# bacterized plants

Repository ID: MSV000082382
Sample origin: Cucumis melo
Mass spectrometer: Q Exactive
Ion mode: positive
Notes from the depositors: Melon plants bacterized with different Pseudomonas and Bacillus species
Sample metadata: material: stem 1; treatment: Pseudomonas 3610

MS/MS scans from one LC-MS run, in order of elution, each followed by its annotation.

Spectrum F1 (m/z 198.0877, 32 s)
84.045 | 26 = C4H6NO+ (C4H6N2O2 lost)
88.039 | 59 = C3H6NO2+ (C5H6N2O lost)
100.112 | 3
110.071 | 7 = C5H8N3+ (C3H4O3 lost)
112.039 | 7 = C5H6NO2+ (C3H6N2O lost)
130.050 | 100 = C5H8NO3+ (C3H4N2 lost)
156.077 | 14 = C6H10N3O2+ (C2H2O lost)
198.088 | 5 = precursor
Best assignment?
Likely formula C8H11N3O3 ([M+H]+, ion C8H12N3O3+). Likely class: Carboxylic acids and derivatives.
Ranked candidates for C8H11N3O3 [M+H]+: 2-acetamido-3-pyrazol-1-ylpropanoic acid, CC(=O)NC(Cn1cccn1)C(=O)O (in silico): 0.11; not listed: 0.89

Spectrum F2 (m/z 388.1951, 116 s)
89.060 | 29 = C4H9O2+
133.086 | 18 = C6H13O3+
177.112 | 3 = C8H17O4+
265.141 | 5 = C13H22NaO4+ (C3H9NO4 lost)
266.138 | 3
306.004 | 2
370.183 | 13 = C16H29NNaO7+ (H2O lost)
371.228 | 4
388.195 | 100 = precursor
Identity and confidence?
Likely formula C16H31NO8 ([M+Na]+, ion C16H31NNaO8+). This ion alone may not settle the call.

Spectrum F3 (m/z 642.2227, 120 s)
75.956 | 5
85.029 | 5 = C4H5O2+
91.054 | 21 = C7H7+
119.049 | 48 = C8H7O+
131.049 | 12 = C9H7O+
133.028 | 21 = C8H5O2+
133.065 | 8 = C9H9O+
137.060 | 58 = C8H9O2+
147.044 | 37 = C9H7O2+
151.076 | 57 = C9H11O2+
161.060 | 68 = C10H9O2+
163.075 | 7 = C10H11O2+
165.055 | 5 = C9H9O3+
175.076 | 11 = C11H11O2+
179.070 | 100 = C10H11O3+
187.075 | 38 = C12H11O2+
193.032 | 31 = C10H9O2S+
279.102 | 12 = C18H15O3+
311.127 | 25 = C19H19O4+
543.949 | 5
Best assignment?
Composition C29H40NO13S+; not identified further.

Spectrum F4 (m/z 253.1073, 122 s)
75.044 | 2
91.054 | 3
105.070 | 3
119.049 | 12 = C8H7O+ (C5H10O4 lost)
133.065 | 10 = C9H9O+ (C4H8O4 lost)
146.037 | 3
147.044 | 49 = C9H7O2+ (C4H10O3 lost)
161.060 | 68 = C10H9O2+ (C3H8O3 lost)
164.047 | 3
179.070 | 100 = C10H11O3+ (C3H6O2 lost)
253.106 | 4 = precursor
Which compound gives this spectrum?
Composition C13H17O5+; not identified further.
Ranked candidates for C13H16O5 [M+H]+: COc1cc(C=CC=O)ccc1OC(CO)CO: 0.28; not listed: 0.72

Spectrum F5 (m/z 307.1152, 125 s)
87.012 | 2
164.048 | 3
202.060 | 36 = C10H11NaO3+•
275.089 | 56 = C13H16NaO5+ (CH4O lost)
294.763 | 3
307.115 | 100 = precursor
Identity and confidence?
Composition C14H20NaO6+; not identified further.
Ranked candidates for C14H20O6 [M+Na]+: COC(=O)C1=C(O)CC2CC(=O)C(C)C1C2(OC)OC: 0.06; COC(=O)C1=C(O)CC2C(C)C(=O)CC1C2(OC)OC: 0.04; not listed: 0.90

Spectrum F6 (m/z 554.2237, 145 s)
119.049 | 7 = C8H7O+
137.060 | 69 = C8H9O2+
147.044 | 12 = C9H7O2+
161.060 | 41 = C10H9O2+
162.068 | 28 = C10H10O2+•
177.055 | 39 = C10H9O3+
179.070 | 40 = C10H11O3+
185.060 | 14 = C12H9O2+
187.074 | 9
203.070 | 72 = C12H11O3+
215.071 | 34 = C13H11O3+
233.081 | 57 = C13H13O4+
246.812 | 7
277.086 | 37 = C18H13O3+
294.089 | 11 = C18H14O4+•
296.166 | 7 = C19H22NO2+
307.096 | 50
309.112 | 34
321.112 | 11
327.123 | 37 = C19H19O5+
339.124 | 9
357.133 | 100 = C20H21O6+ (C6H15NO6 lost)
Which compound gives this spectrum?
Likely formula C26H32O12 ([M+NH4]+, ion C26H36NO12+).

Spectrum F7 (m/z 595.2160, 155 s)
105.104 | 3
175.037 | 19 = C8H8NaO3+
239.876 | 3
385.127 | 10
399.143 | 13
595.216 | 100 = precursor
Identity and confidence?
Likely formula C30H36O11 ([M+Na]+, ion C30H36NaO11+).
Ranked candidates for C30H36O11 [M+Na]+: COc1cc(C(O)C(CO)Oc2ccc(C(O)C(CO)Oc3ccc(C=CCO)cc3OC)cc2OC)ccc1O (in silico): 0.13; COc1cc(C(O)C(CO)Oc2c(OC)cc(C3Oc4c(O)cc(CCCO)cc4C3CO)cc2OC)ccc1O (in silico): 0.06; COc1cc(C(O)C(CO)Oc2ccc(C3OC(c4ccc(O)c(OC)c4)C(CO)C3CO)cc2OC)ccc1O: 0.03; COc1ccc(C(O)C(CO)Oc2c(OC)cc(C3Oc4c(O)cc(CCCO)cc4C3CO)cc2OC)cc1O: 0.03; not listed: 0.75

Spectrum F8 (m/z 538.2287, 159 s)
137.060 | 100 = C8H9O2+
161.049 | 3
161.060 | 22 = C10H9O2+
175.075 | 30 = C11H11O2+
187.075 | 18 = C12H11O2+
191.085 | 4 = C15H11+
199.075 | 9 = C13H11O2+
219.080 | 5 = C16H11O+
247.076 | 6 = C17H11O2+
251.107 | 39 = C17H15O2+
261.090 | 3 = C18H13O2+
279.102 | 50 = C18H15O3+
291.102 | 5 = C19H15O3+
293.358 | 3
296.107 | 3
311.127 | 82 = C19H19O4+
323.128 | 12
341.140 | 4 = C20H21O5+ (C6H15NO6 lost)
357.810 | 3
447.353 | 3
464.135 | 3
533.427 | 3
What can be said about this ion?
[M+NH4]+ of C26H32O11. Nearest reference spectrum Dehydrodiconiferyl alcohol 4-O-beta-D-glucopyranoside, COc1cc(C2Oc3c(OC)cc(C=CCO)cc3C2CO)ccc1OC1OC(CO)C(O)C(O)C1O; the fit is partial, so an isomer is as likely. Belongs to Phenylpropanoids and polyketides / 2-arylbenzofuran flavonoids.

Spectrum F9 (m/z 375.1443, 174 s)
91.054 | 31 = C7H7+
105.034 | 21 = C7H5O+
109.065 | 6 = C7H9O+
119.049 | 100 = C8H7O+
137.059 | 7 = C8H9O2+
147.044 | 21 = C9H7O2+
151.039 | 59 = C8H7O3+
151.075 | 81 = C9H11O2+
153.054 | 7 = C8H9O3+
163.040 | 6 = C9H7O3+
178.063 | 38 = C10H10O3+•
179.070 | 19 = C10H11O3+ (C10H12O4 lost)
180.078 | 5
196.074 | 10 = C10H12O4+•
What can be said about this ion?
Likely formula C20H22O7 ([M+H]+, ion C20H23O7+).

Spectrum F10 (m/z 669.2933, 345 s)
144.093 | 3
182.839 | 3
293.128 | 6 = C18H17N2O2+
386.892 | 3
463.209 | 5 = C23H31N2O8+
495.237 | 7
523.270 | 34
549.251 | 4
550.260 | 7 = C35H36NO5+ (C2H5N3O3 lost)
577.245 | 12 = C34H33N4O5+ (C3H8O3 lost)
582.284 | 68
591.259 | 5 = C35H35N4O5+ (C2H6O3 lost)
609.272 | 31 = C35H37N4O6+ (C2H4O2 lost)
637.264 | 30 = C36H37N4O7+ (CH4O lost)
669.292 | 100 = precursor
Best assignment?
Likely formula C37H40N4O8 ([M+H]+, ion C37H41N4O8+). Likely class: Tetrapyrroles and derivatives.
Ranked candidates for C37H40N4O8 [M+H]+: CCc1c(C)c2cc3[nH]c(cc4nc(c(C(=O)C(=O)OC)c5nc(cc1[nH]2)C(C)=C5C(=O)OC)C(CCC(=O)OC)C4C)c(C)c3C(C)=O (in silico): 0.11; not listed: 0.89
